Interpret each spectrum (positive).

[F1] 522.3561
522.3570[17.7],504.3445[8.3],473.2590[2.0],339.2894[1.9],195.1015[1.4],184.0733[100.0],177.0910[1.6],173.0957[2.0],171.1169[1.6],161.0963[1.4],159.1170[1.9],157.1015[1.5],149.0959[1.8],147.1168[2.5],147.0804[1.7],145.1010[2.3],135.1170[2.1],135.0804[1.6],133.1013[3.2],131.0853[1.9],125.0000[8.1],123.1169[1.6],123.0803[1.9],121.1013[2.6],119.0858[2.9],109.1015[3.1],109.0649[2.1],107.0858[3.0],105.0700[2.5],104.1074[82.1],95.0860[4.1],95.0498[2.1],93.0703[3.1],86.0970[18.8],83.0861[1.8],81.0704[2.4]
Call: lysophosphatidylcholine; LPC 18:1; C26H52NO7P; [M+H]+. Eluted at 621 s.
Peak assignments: 522.3570 C26H53NO7P+ (precursor); 184.0733 C5H15NO4P+; 125.0000 C2H6O4P+; 104.1074 C5H14NO+; 95.0860 C7H11+; 86.0970 C5H12N+

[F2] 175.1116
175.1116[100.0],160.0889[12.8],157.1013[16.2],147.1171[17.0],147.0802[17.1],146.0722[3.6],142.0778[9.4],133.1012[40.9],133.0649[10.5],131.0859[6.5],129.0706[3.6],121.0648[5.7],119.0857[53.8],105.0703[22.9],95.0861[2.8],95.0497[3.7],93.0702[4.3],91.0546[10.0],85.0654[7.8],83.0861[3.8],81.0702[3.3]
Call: The ion is C12H15O+. (p = 1.00). Eluted at 622 s.
Peak assignments: 175.1116 C12H15O+ (precursor); 160.0889 C11H12O+•; 157.1013 C12H13+ (loss of H2O); 147.1171 C11H15+ (loss of CO); 147.0802 C10H11O+ (loss of C2H4); 142.0778 C11H10+•; 133.1012 C10H13+ (loss of C2H2O); 133.0649 C9H9O+ (loss of C3H6); 131.0859 C10H11+ (loss of C2H4O); 129.0706 C10H9+ (loss of C2H6O); 121.0648 C8H9O+ (loss of C4H6); 119.0857 C9H11+ (loss of C3H4O); 105.0703 C8H9+ (loss of C4H6O); 95.0861 C7H11+ (loss of C5H4O); 95.0497 C6H7O+ (loss of C6H8); 93.0702 C7H9+ (loss of C5H6O); 91.0546 C7H7+ (loss of C5H8O); 85.0654 C5H9O+ (loss of C7H6); 83.0861 C6H11+ (loss of C6H4O); 81.0702 C6H9+ (loss of C6H6O)

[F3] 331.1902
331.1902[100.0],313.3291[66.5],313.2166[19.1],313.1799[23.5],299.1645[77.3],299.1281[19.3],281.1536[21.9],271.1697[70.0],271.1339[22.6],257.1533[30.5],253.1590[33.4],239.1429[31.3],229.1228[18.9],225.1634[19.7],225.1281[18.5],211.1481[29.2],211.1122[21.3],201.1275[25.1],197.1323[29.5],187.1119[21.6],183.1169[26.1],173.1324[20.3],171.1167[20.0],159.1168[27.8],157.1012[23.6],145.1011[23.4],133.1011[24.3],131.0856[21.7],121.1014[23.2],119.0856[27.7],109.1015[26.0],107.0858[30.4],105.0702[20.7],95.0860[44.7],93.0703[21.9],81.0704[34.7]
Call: The ion is C20H27O4+. (p = 1.00). Eluted at 617 s.
Peak assignments: 331.1902 C20H27O4+ (precursor); 313.1799 C20H25O3+ (loss of H2O); 299.1645 C19H23O3+ (loss of CH4O); 281.1536 C19H21O2+ (loss of CH6O2); 271.1697 C18H23O2+ (loss of C2H4O2); 271.1339 C17H19O3+ (loss of C3H8O); 253.1590 C18H21O+ (loss of C2H6O3); 239.1429 C17H19O+ (loss of C3H8O3); 229.1228 C15H17O2+; 225.1281 C16H17O+; 211.1481 C16H19+; 211.1122 C15H15O+; 201.1275 C14H17O+; 197.1323 C15H17+; 187.1119 C13H15O+; 183.1169 C14H15+; 173.1324 C13H17+; 171.1167 C13H15+; 159.1168 C12H15+; 157.1012 C12H13+; 145.1011 C11H13+; 133.1011 C10H13+; 131.0856 C10H11+; 121.1014 C9H13+; 119.0856 C9H11+; 109.1015 C8H13+; 107.0858 C8H11+; 105.0702 C8H9+; 95.0860 C7H11+; 93.0703 C7H9+; 81.0704 C6H9+

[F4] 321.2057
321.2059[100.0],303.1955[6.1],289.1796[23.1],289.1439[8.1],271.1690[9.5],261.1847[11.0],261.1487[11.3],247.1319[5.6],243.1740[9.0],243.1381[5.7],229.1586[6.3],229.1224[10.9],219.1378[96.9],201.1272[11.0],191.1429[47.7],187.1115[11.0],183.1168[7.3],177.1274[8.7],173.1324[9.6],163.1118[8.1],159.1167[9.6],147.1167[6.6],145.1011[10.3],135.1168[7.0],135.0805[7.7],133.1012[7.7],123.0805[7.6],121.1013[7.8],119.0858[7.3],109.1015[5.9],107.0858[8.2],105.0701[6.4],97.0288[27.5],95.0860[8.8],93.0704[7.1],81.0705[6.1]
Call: The ion is C19H29O4+. (p = 1.00). Eluted at 607 s.
Peak assignments: 321.2059 C19H29O4+ (precursor); 303.1955 C19H27O3+ (loss of H2O); 261.1847 C17H25O2+ (loss of C2H4O2); 261.1487 C16H21O3+ (loss of C3H8O); 243.1381 C16H19O2+ (loss of C3H10O2); 229.1586 C16H21O+ (loss of C3H8O3); 219.1378 C14H19O2+; 201.1272 C14H17O+; 191.1429 C13H19O+; 187.1115 C13H15O+; 177.1274 C12H17O+; 173.1324 C13H17+; 163.1118 C11H15O+; 159.1167 C12H15+; 147.1167 C11H15+; 145.1011 C11H13+; 135.1168 C10H15+; 135.0805 C9H11O+; 133.1012 C10H13+; 123.0805 C8H11O+; 121.1013 C9H13+; 119.0858 C9H11+; 109.1015 C8H13+; 107.0858 C8H11+; 105.0701 C8H9+; 97.0288 C5H5O2+; 95.0860 C7H11+; 93.0704 C7H9+; 81.0705 C6H9+

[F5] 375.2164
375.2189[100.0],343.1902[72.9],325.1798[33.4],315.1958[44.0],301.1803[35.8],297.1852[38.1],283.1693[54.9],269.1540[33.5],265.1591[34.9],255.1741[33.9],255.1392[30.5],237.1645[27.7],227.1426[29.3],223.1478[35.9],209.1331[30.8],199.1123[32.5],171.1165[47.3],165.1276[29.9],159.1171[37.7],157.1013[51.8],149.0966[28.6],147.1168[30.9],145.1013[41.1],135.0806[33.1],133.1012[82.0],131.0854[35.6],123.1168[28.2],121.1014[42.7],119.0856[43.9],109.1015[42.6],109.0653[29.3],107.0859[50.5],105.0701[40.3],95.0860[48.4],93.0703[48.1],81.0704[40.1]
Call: The ion is C22H31O5+. (p = 1.00). Eluted at 623 s.
Peak assignments: 375.2189 C22H31O5+ (precursor); 315.1958 C20H27O3+ (loss of C2H4O2); 301.1803 C19H25O3+ (loss of C3H6O2); 297.1852 C20H25O2+ (loss of C2H6O3); 283.1693 C19H23O2+ (loss of C3H8O3); 269.1540 C18H21O2+; 265.1591 C19H21O+; 255.1392 C17H19O2+; 237.1645 C18H21+; 223.1478 C17H19+; 209.1331 C16H17+; 199.1123 C14H15O+; 171.1165 C13H15+; 165.1276 C11H17O+; 159.1171 C12H15+; 157.1013 C12H13+; 149.0966 C10H13O+; 147.1168 C11H15+; 145.1013 C11H13+; 135.0806 C9H11O+; 133.1012 C10H13+; 131.0854 C10H11+; 123.1168 C9H15+; 121.1014 C9H13+; 119.0856 C9H11+; 109.1015 C8H13+; 109.0653 C7H9O+; 107.0859 C8H11+; 105.0701 C8H9+; 95.0860 C7H11+; 93.0703 C7H9+; 81.0704 C6H9+

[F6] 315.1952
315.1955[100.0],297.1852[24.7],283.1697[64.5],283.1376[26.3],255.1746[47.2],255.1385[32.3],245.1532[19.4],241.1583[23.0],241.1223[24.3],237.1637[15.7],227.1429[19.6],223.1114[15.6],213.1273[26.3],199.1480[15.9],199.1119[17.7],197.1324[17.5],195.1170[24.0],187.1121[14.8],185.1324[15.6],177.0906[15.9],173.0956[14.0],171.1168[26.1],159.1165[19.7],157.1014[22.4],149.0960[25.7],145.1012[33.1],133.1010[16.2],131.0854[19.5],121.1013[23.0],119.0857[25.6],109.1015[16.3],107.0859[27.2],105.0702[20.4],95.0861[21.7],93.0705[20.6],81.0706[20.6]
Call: The ion is C20H27O3+. (p = 1.00). Eluted at 619 s.
Peak assignments: 315.1955 C20H27O3+ (precursor); 297.1852 C20H25O2+ (loss of H2O); 283.1697 C19H23O2+ (loss of CH4O); 255.1746 C18H23O+ (loss of C2H4O2); 255.1385 C17H19O2+ (loss of C3H8O); 241.1223 C16H17O2+ (loss of C4H10O); 237.1637 C18H21+ (loss of C2H6O3); 227.1429 C16H19O+ (loss of C4H8O2); 213.1273 C15H17O+; 199.1480 C15H19+; 199.1119 C14H15O+; 197.1324 C15H17+; 195.1170 C15H15+; 187.1121 C13H15O+; 185.1324 C14H17+; 177.0906 C11H13O2+; 173.0956 C12H13O+; 171.1168 C13H15+; 159.1165 C12H15+; 157.1014 C12H13+; 149.0960 C10H13O+; 145.1012 C11H13+; 133.1010 C10H13+; 131.0854 C10H11+; 121.1013 C9H13+; 119.0857 C9H11+; 109.1015 C8H13+; 107.0859 C8H11+; 105.0702 C8H9+; 95.0861 C7H11+; 93.0705 C7H9+; 81.0706 C6H9+

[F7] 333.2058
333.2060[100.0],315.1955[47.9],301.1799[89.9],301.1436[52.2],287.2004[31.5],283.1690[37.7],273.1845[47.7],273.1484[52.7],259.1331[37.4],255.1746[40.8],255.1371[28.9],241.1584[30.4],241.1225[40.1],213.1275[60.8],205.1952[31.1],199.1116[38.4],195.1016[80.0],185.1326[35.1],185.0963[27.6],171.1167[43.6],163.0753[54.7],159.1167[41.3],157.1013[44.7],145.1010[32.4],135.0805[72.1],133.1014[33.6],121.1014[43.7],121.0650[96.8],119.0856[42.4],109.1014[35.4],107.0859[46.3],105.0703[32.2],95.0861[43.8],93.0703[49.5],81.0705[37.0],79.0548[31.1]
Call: The ion is C20H29O4+. (p = 1.00). Eluted at 608 s.
Peak assignments: 333.2060 C20H29O4+ (precursor); 315.1955 C20H27O3+ (loss of H2O); 301.1799 C19H25O3+ (loss of CH4O); 273.1484 C17H21O3+ (loss of C3H8O); 259.1331 C16H19O3+ (loss of C4H10O); 255.1746 C18H23O+ (loss of C2H6O3); 213.1275 C15H17O+; 205.1952 C15H25+; 199.1116 C14H15O+; 195.1016 C11H15O3+; 185.1326 C14H17+; 185.0963 C13H13O+; 171.1167 C13H15+; 163.0753 C10H11O2+; 159.1167 C12H15+; 157.1013 C12H13+; 145.1010 C11H13+; 135.0805 C9H11O+; 133.1014 C10H13+; 121.1014 C9H13+; 121.0650 C8H9O+; 119.0856 C9H11+; 109.1014 C8H13+; 107.0859 C8H11+; 105.0703 C8H9+; 95.0861 C7H11+; 93.0703 C7H9+; 81.0705 C6H9+; 79.0548 C6H7+

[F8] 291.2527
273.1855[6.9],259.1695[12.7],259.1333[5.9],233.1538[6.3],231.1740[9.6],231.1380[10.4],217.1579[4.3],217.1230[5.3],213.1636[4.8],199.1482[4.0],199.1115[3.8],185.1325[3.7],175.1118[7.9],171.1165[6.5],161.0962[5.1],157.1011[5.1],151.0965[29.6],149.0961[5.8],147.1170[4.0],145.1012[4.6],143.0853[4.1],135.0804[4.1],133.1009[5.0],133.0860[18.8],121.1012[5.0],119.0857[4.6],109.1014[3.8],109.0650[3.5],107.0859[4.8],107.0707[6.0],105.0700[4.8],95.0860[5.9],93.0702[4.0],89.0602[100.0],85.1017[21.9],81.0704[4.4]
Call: Ion C16H35O4+, likely [M+H]+ of C16H34O4; structure open. Likely class: Organooxygen compounds. (p = 0.96). Eluted at 621 s.
Possible structures for C16H34O4 [M+H]+ (probability): 2-[2-(2-decoxyethoxy)ethoxy]ethanol, CCCCCCCCCCOCCOCCOCCO (38%); not listed (62%)
Peak assignments: 151.0965 C6H15O4+; 147.1170 C11H15+; 133.1009 C10H13+; 121.1012 C9H13+; 119.0857 C9H11+; 107.0859 C8H11+; 107.0707 C4H11O3+; 105.0700 C8H9+; 95.0860 C7H11+; 85.1017 C6H13+; 81.0704 C6H9+

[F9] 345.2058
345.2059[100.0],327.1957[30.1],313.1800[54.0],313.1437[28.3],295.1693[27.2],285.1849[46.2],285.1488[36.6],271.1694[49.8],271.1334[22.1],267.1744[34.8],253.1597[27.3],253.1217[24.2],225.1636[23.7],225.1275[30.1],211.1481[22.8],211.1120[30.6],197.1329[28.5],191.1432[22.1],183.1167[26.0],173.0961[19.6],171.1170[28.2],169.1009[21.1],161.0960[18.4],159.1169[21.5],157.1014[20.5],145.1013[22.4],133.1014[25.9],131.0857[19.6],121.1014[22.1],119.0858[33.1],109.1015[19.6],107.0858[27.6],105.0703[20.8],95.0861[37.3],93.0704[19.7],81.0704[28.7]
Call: The ion is C21H29O4+. (p = 1.00). Eluted at 615 s.
Peak assignments: 345.2059 C21H29O4+ (precursor); 327.1957 C21H27O3+ (loss of H2O); 313.1800 C20H25O3+ (loss of CH4O); 295.1693 C20H23O2+ (loss of CH6O2); 285.1849 C19H25O2+ (loss of C2H4O2); 285.1488 C18H21O3+ (loss of C3H8O); 271.1694 C18H23O2+ (loss of C3H6O2); 271.1334 C17H19O3+ (loss of C4H10O); 267.1744 C19H23O+ (loss of C2H6O3); 253.1597 C18H21O+ (loss of C3H8O3); 225.1636 C17H21+; 225.1275 C16H17O+; 211.1481 C16H19+; 211.1120 C15H15O+; 197.1329 C15H17+; 191.1432 C13H19O+; 183.1167 C14H15+; 173.0961 C12H13O+; 171.1170 C13H15+; 169.1009 C13H13+; 161.0960 C11H13O+; 159.1169 C12H15+; 157.1014 C12H13+; 145.1013 C11H13+; 133.1014 C10H13+; 131.0857 C10H11+; 121.1014 C9H13+; 119.0858 C9H11+; 109.1015 C8H13+; 107.0858 C8H11+; 105.0703 C8H9+; 95.0861 C7H11+; 93.0704 C7H9+; 81.0704 C6H9+

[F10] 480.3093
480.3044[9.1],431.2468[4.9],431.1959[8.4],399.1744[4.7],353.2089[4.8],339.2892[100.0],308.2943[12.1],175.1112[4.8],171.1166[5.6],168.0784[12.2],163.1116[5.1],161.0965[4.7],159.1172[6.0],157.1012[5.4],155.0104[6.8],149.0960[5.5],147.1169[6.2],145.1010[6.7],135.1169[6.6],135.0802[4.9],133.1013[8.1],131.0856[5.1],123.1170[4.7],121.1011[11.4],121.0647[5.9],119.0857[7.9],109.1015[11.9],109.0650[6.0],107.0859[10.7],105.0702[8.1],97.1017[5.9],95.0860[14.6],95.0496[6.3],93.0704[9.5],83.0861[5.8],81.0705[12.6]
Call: LPE 18:1, C23H46NO7P, [M+H]+; lysophosphatidylethanolamine by its class-specific fragments. Eluted at 618 s.
Peak assignments: 480.3044 C23H47NO7P+ (precursor); 353.2089 C16H34O6P+; 171.1166 C13H15+; 168.0784 C5H15NO3P+; 163.1116 C11H15O+; 161.0965 C11H13O+; 159.1172 C12H15+; 157.1012 C12H13+; 155.0104 C3H8O5P+; 149.0960 C10H13O+; 147.1169 C11H15+; 145.1010 C11H13+; 135.1169 C10H15+; 135.0802 C9H11O+; 133.1013 C10H13+; 131.0856 C10H11+; 123.1170 C9H15+; 121.1011 C9H13+; 121.0647 C8H9O+; 119.0857 C9H11+; 109.1015 C8H13+; 109.0650 C7H9O+; 107.0859 C8H11+; 105.0702 C8H9+; 97.1017 C7H13+; 95.0860 C7H11+; 95.0496 C6H7O+; 93.0704 C7H9+; 83.0861 C6H11+; 81.0705 C6H9+

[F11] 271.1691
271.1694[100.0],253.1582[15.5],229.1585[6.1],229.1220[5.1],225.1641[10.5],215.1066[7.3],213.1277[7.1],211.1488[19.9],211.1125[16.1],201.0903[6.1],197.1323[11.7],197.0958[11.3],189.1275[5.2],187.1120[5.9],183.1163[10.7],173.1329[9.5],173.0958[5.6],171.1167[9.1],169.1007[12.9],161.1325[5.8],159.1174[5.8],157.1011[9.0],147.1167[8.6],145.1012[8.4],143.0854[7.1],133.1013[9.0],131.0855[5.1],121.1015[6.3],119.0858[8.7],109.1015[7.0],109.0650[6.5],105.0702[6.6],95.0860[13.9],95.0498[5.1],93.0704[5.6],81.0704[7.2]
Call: The ion is C18H23O2+. (p = 0.99). Eluted at 623 s.
Peak assignments: 271.1694 C18H23O2+ (precursor); 229.1585 C16H21O+ (loss of C2H2O); 229.1220 C15H17O2+ (loss of C3H6); 225.1641 C17H21+ (loss of CH2O2); 215.1066 C14H15O2+ (loss of C4H8); 213.1277 C15H17O+ (loss of C3H6O); 211.1488 C16H19+ (loss of C2H4O2); 211.1125 C15H15O+ (loss of C3H8O); 197.1323 C15H17+ (loss of C3H6O2); 197.0958 C14H13O+ (loss of C4H10O); 189.1275 C13H17O+ (loss of C5H6O); 187.1120 C13H15O+ (loss of C5H8O); 173.1329 C13H17+ (loss of C5H6O2); 173.0958 C12H13O+ (loss of C6H10O); 171.1167 C13H15+; 169.1007 C13H13+; 161.1325 C12H17+; 159.1174 C12H15+; 157.1011 C12H13+; 147.1167 C11H15+; 145.1012 C11H13+; 143.0854 C11H11+; 133.1013 C10H13+; 131.0855 C10H11+; 121.1015 C9H13+; 119.0858 C9H11+; 109.1015 C8H13+; 109.0650 C7H9O+; 105.0702 C8H9+; 95.0860 C7H11+; 95.0498 C6H7O+; 93.0704 C7H9+; 81.0704 C6H9+

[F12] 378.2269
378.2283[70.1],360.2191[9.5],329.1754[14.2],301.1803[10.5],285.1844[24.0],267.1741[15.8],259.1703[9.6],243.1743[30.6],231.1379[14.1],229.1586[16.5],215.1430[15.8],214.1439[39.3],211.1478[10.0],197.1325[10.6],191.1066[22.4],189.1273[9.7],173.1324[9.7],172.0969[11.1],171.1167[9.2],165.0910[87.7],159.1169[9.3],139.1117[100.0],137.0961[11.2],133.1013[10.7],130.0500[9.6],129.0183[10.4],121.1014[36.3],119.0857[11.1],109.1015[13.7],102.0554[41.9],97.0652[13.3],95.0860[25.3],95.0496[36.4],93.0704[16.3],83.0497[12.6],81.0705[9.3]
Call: The ion is C21H32NO5+. (p = 0.91). Eluted at 614 s.
Peak assignments: 378.2283 C21H32NO5+ (precursor); 329.1754 C20H25O4+ (loss of CH7NO); 301.1803 C19H25O3+ (loss of C2H7NO2); 259.1703 C17H23O2+; 243.1743 C17H23O+; 231.1379 C15H19O2+; 229.1586 C16H21O+; 215.1430 C15H19O+; 214.1439 C11H20NO3+; 211.1478 C16H19+; 197.1325 C15H17+; 191.1066 C12H15O2+; 189.1273 C13H17O+; 173.1324 C13H17+; 172.0969 C8H14NO3+; 171.1167 C13H15+; 165.0910 C10H13O2+; 159.1169 C12H15+; 139.1117 C9H15O+; 137.0961 C9H13O+; 133.1013 C10H13+; 130.0500 C5H8NO3+; 129.0183 C5H5O4+; 121.1014 C9H13+; 119.0857 C9H11+; 109.1015 C8H13+; 102.0554 C4H8NO2+; 97.0652 C6H9O+; 95.0860 C7H11+; 95.0496 C6H7O+; 93.0704 C7H9+; 83.0497 C5H7O+; 81.0705 C6H9+

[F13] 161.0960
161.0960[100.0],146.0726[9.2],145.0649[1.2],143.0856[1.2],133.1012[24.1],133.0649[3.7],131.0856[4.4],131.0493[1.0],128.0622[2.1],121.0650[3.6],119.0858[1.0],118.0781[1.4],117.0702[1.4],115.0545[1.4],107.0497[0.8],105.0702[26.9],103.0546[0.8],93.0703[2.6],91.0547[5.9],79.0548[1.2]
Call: Level 3: related to the [M+H]+ ion of 4-Phenyl-3-buten-2-one, CC(=O)C=Cc1ccccc1, with +CH2 (+14.0157 Da). That gives C11H12O ([M+H]+). Most simply one more CH2 (methylated form or homolog), position undetermined. The link is tentative. Eluted at 620 s.
Peak assignments: 161.0960 C11H13O+ (precursor); 146.0726 C10H10O+•; 145.0649 C10H9O+ (loss of CH4); 143.0856 C11H11+ (loss of H2O); 133.1012 C10H13+ (loss of CO); 131.0856 C10H11+ (loss of CH2O); 131.0493 C9H7O+ (loss of C2H6); 121.0650 C8H9O+ (loss of C3H4); 119.0858 C9H11+ (loss of C2H2O); 117.0702 C9H9+ (loss of C2H4O); 115.0545 C9H7+ (loss of C2H6O); 107.0497 C7H7O+ (loss of C4H6); 105.0702 C8H9+ (loss of C3H4O); 103.0546 C8H7+ (loss of C3H6O); 93.0703 C7H9+ (loss of C4H4O); 91.0547 C7H7+ (loss of C4H6O); 79.0548 C6H7+ (loss of C5H6O)

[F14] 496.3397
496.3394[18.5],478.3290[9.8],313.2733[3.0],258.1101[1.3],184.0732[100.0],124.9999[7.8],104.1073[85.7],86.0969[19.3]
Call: LPC 16:0, C24H50NO7P, [M+H]+; lysophosphatidylcholine by its class-specific fragments. Eluted at 615 s.
Peak assignments: 496.3394 C24H51NO7P+ (precursor); 184.0732 C5H15NO4P+; 124.9999 C2H6O4P+; 104.1073 C5H14NO+; 86.0969 C5H12N+

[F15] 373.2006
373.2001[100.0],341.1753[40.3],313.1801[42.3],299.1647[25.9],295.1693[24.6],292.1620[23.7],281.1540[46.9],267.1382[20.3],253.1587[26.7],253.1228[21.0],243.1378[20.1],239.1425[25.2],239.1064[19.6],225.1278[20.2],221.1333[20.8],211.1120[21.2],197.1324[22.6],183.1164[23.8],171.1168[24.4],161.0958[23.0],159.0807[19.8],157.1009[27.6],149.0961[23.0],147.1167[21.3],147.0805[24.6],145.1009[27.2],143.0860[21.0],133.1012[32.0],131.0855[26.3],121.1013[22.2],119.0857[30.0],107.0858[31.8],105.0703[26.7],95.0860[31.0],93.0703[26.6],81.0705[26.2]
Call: The ion is C22H29O5+. (p = 1.00). Eluted at 611 s.
Peak assignments: 373.2001 C22H29O5+ (precursor); 341.1753 C21H25O4+ (loss of CH4O); 313.1801 C20H25O3+ (loss of C2H4O2); 299.1647 C19H23O3+ (loss of C3H6O2); 295.1693 C20H23O2+ (loss of C2H6O3); 281.1540 C19H21O2+ (loss of C3H8O3); 267.1382 C18H19O2+; 253.1587 C18H21O+; 253.1228 C17H17O2+; 243.1378 C16H19O2+; 239.1064 C16H15O2+; 225.1278 C16H17O+; 221.1333 C17H17+; 211.1120 C15H15O+; 197.1324 C15H17+; 183.1164 C14H15+; 171.1168 C13H15+; 161.0958 C11H13O+; 159.0807 C11H11O+; 157.1009 C12H13+; 149.0961 C10H13O+; 147.1167 C11H15+; 147.0805 C10H11O+; 145.1009 C11H13+; 143.0860 C11H11+; 133.1012 C10H13+; 131.0855 C10H11+; 121.1013 C9H13+; 119.0857 C9H11+; 107.0858 C8H11+; 105.0703 C8H9+; 95.0860 C7H11+; 93.0703 C7H9+; 81.0705 C6H9+

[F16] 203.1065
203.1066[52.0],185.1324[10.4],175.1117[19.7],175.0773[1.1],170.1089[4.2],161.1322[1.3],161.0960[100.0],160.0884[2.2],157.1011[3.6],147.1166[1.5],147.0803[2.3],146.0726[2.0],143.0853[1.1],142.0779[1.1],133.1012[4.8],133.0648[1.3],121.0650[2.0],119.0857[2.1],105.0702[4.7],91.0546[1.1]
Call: The ion is C13H15O2+. (p = 1.00). Eluted at 621 s.
Peak assignments: 203.1066 C13H15O2+ (precursor); 175.1117 C12H15O+ (loss of CO); 161.0960 C11H13O+ (loss of C2H2O); 133.1012 C10H13+ (loss of C3H2O2); 105.0702 C8H9+ (loss of C5H6O2)

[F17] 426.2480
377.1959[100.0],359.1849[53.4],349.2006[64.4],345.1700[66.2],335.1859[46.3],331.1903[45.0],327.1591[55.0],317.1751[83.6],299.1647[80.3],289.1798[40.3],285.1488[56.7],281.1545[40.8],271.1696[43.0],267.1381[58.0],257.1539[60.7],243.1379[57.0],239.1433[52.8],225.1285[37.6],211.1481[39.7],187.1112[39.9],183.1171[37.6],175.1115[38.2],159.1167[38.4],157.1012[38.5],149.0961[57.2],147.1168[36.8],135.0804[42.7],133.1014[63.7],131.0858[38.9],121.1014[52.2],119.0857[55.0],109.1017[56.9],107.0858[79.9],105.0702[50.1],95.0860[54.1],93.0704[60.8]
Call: Ion C22H36NO7+, likely [M+NH4]+ of C22H32O7; structure open. (p = 0.99). Eluted at 609 s.
Peak assignments: 377.1959 C21H29O6+ (loss of CH7NO); 345.1700 C20H25O5+ (loss of C2H11NO2); 335.1859 C19H27O5+ (loss of C3H9NO2); 317.1751 C19H25O4+; 299.1647 C19H23O3+; 289.1798 C18H25O3+; 281.1545 C19H21O2+; 225.1285 C16H17O+; 211.1481 C16H19+; 183.1171 C14H15+; 175.1115 C12H15O+; 159.1167 C12H15+; 157.1012 C12H13+; 149.0961 C10H13O+; 147.1168 C11H15+; 135.0804 C9H11O+; 133.1014 C10H13+; 131.0858 C10H11+; 121.1014 C9H13+; 119.0857 C9H11+; 109.1017 C8H13+; 107.0858 C8H11+; 105.0702 C8H9+; 95.0860 C7H11+; 93.0704 C7H9+

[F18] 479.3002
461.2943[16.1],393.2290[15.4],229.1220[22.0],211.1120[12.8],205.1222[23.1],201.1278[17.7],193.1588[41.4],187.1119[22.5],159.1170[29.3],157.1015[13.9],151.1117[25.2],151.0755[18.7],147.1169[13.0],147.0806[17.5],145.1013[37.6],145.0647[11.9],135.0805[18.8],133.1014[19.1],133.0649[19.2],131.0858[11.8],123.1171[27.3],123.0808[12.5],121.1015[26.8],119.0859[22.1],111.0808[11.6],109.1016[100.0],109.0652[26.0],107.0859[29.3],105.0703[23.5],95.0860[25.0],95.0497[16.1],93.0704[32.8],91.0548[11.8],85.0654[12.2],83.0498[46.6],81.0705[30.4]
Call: The ion is C27H43O7+. (p = 1.00). Eluted at 616 s.
Peak assignments: 393.2290 C22H33O6+ (loss of C5H10O); 229.1220 C15H17O2+; 211.1120 C15H15O+; 205.1222 C13H17O2+; 201.1278 C14H17O+; 193.1588 C13H21O+; 187.1119 C13H15O+; 159.1170 C12H15+; 157.1015 C12H13+; 151.1117 C10H15O+; 151.0755 C9H11O2+; 147.1169 C11H15+; 147.0806 C10H11O+; 145.1013 C11H13+; 145.0647 C10H9O+; 135.0805 C9H11O+; 133.1014 C10H13+; 133.0649 C9H9O+; 131.0858 C10H11+; 123.1171 C9H15+; 123.0808 C8H11O+; 121.1015 C9H13+; 119.0859 C9H11+; 111.0808 C7H11O+; 109.1016 C8H13+; 109.0652 C7H9O+; 107.0859 C8H11+; 105.0703 C8H9+; 95.0860 C7H11+; 95.0497 C6H7O+; 93.0704 C7H9+; 91.0548 C7H7+; 85.0654 C5H9O+; 83.0498 C5H7O+; 81.0705 C6H9+

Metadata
Source given for the study: environmental samples
Mass spectrometer: Q Exactive
Material: seawater dissolved organic matter
Setting: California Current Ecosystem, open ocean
Extract: solid-phase extraction, PPL cartridge
Study: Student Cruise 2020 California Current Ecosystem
